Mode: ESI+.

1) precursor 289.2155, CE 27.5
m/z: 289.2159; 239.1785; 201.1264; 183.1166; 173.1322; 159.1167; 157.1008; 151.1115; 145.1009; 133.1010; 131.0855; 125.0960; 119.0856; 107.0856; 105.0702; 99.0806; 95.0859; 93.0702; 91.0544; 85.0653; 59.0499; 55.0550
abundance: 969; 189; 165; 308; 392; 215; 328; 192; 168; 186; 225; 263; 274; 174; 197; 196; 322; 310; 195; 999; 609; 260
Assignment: The ion is C19H29O2+. (p = 1.00).
Annotated peaks: 55.0550 C4H7+ | 59.0499 C3H7O+ | 85.0653 C5H9O+ | 91.0544 C7H7+ loss of C12H22O2 | 93.0702 C7H9+ loss of C12H20O2 | 95.0859 C7H11+ loss of C12H18O2 | 99.0806 C6H11O+ loss of C13H18O | 105.0702 C8H9+ loss of C11H20O2 | 107.0856 C8H11+ loss of C11H18O2 | 119.0856 C9H11+ loss of C10H18O2 | 125.0960 C8H13O+ loss of C11H16O | 131.0855 C10H11+ loss of C9H18O2 | 133.1010 C10H13+ loss of C9H16O2 | 145.1009 C11H13+ loss of C8H16O2 | 151.1115 C10H15O+ loss of C9H14O | 157.1008 C12H13+ loss of C7H16O2 | 159.1167 C12H15+ loss of C7H14O2 | 173.1322 C13H17+ loss of C6H12O2 | 289.2159 precursor

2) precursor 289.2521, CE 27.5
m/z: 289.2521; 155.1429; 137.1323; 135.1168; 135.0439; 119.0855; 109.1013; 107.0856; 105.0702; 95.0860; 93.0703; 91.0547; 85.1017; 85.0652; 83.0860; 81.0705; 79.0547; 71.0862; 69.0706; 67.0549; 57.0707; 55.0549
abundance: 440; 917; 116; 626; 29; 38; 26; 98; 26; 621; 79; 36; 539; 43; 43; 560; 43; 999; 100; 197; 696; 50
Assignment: The ion is C20H33O+. (p = 0.96).
Annotated peaks: 55.0549 C4H7+ | 57.0707 C4H9+ | 67.0549 C5H7+ | 69.0706 C5H9+ | 71.0862 C5H11+ | 79.0547 C6H7+ | 81.0705 C6H9+ | 83.0860 C6H11+ | 85.0652 C5H9O+ | 85.1017 C6H13+ | 93.0703 C7H9+ loss of C13H24O | 95.0860 C7H11+ loss of C13H22O | 107.0856 C8H11+ loss of C12H22O | 135.1168 C10H15+ loss of C10H18O | 137.1323 C10H17+ loss of C10H16O | 155.1429 C10H19O+ loss of C10H14 | 289.2521 precursor
Possible structures for C20H32O [M+H]+ (probability): 1-(2,3,5,6-tetramethylphenyl)decan-1-one, CCCCCCCCCC(=O)c1c(C)c(C)cc(C)c1C (19%) | other (81%)

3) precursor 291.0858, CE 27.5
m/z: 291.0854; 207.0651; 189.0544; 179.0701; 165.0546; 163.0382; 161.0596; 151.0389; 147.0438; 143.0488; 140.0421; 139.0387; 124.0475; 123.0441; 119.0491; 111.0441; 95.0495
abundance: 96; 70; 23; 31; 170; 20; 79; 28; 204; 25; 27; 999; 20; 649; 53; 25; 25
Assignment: Neutral formula C15H14O6 ([M+H]+); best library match epicatechin, SMILES Oc1cc(O)c2c(c1)OC(c1ccc(O)c(O)c1)C(O)C2. Ambiguous: 3`,4,4`,5,7-Pentahydroxyflavan (Oc1cc(O)c2c(c1)OC(c1ccc(O)c(O)c1)CC2O) fits too. Class: Phenylpropanoids and polyketides / Flavonoids.
Annotated peaks: 95.0495 C6H7O+ loss of C9H8O5 | 111.0441 C6H7O2+ loss of C9H8O4 | 119.0491 C8H7O+ loss of C7H8O5 | 123.0441 C7H7O2+ loss of C8H8O4 | 139.0387 C7H7O3+ loss of C8H8O3 | 143.0488 C10H7O+ loss of C5H8O5 | 147.0438 C9H7O2+ loss of C6H8O4 | 151.0389 C8H7O3+ loss of C7H8O3 | 161.0596 C10H9O2+ loss of C5H6O4 | 163.0382 C9H7O3+ loss of C6H8O3 | 165.0546 C9H9O3+ loss of C6H6O3 | 179.0701 C10H11O3+ loss of C5H4O3 | 189.0544 C11H9O3+ loss of C4H6O3 | 207.0651 C11H11O4+ loss of C4H4O2 | 291.0854 precursor

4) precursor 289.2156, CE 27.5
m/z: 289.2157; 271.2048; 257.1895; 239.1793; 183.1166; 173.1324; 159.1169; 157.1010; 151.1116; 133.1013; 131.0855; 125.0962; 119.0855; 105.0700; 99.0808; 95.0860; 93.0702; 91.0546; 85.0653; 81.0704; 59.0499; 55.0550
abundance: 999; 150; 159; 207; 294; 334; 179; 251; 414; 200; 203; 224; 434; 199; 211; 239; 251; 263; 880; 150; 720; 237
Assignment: The ion is C19H29O2+. (p = 1.00).
Annotated peaks: 55.0550 C4H7+ | 59.0499 C3H7O+ | 81.0704 C6H9+ | 85.0653 C5H9O+ | 91.0546 C7H7+ loss of C12H22O2 | 93.0702 C7H9+ loss of C12H20O2 | 95.0860 C7H11+ loss of C12H18O2 | 99.0808 C6H11O+ loss of C13H18O | 105.0700 C8H9+ loss of C11H20O2 | 119.0855 C9H11+ loss of C10H18O2 | 125.0962 C8H13O+ loss of C11H16O | 131.0855 C10H11+ loss of C9H18O2 | 133.1013 C10H13+ loss of C9H16O2 | 151.1116 C10H15O+ loss of C9H14O | 157.1010 C12H13+ loss of C7H16O2 | 159.1169 C12H15+ loss of C7H14O2 | 173.1324 C13H17+ loss of C6H12O2 | 239.1793 C18H23+ loss of CH6O2 | 257.1895 C18H25O+ loss of CH4O | 289.2157 precursor

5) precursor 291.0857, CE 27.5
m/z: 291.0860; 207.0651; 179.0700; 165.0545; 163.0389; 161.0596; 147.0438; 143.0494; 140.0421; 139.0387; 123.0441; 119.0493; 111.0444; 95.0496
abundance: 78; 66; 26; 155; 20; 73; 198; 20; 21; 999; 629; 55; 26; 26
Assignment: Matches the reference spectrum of epicatechin. Formula C15H14O6, ion [M+H]+, structure Oc1cc(O)c2c(c1)OC(c1ccc(O)c(O)c1)C(O)C2. The isomer 3`,4,4`,5,7-Pentahydroxyflavan (Oc1cc(O)c2c(c1)OC(c1ccc(O)c(O)c1)CC2O) fits about as well. Compound class: Phenylpropanoids and polyketides / Flavonoids.
Annotated peaks: 95.0496 C6H7O+ loss of C9H8O5 | 111.0444 C6H7O2+ loss of C9H8O4 | 119.0493 C8H7O+ loss of C7H8O5 | 123.0441 C7H7O2+ loss of C8H8O4 | 139.0387 C7H7O3+ loss of C8H8O3 | 143.0494 C10H7O+ loss of C5H8O5 | 147.0438 C9H7O2+ loss of C6H8O4 | 161.0596 C10H9O2+ loss of C5H6O4 | 163.0389 C9H7O3+ loss of C6H8O3 | 165.0545 C9H9O3+ loss of C6H6O3 | 179.0700 C10H11O3+ loss of C5H4O3 | 207.0651 C11H11O4+ loss of C4H4O2 | 291.0860 precursor

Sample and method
Species named by the depositors: Houttuynia cordata
Mass spectrometer: Q Exactive
Dataset: Reference metabolome of Houttuynia cordata, several tissues, redundant spectra removed
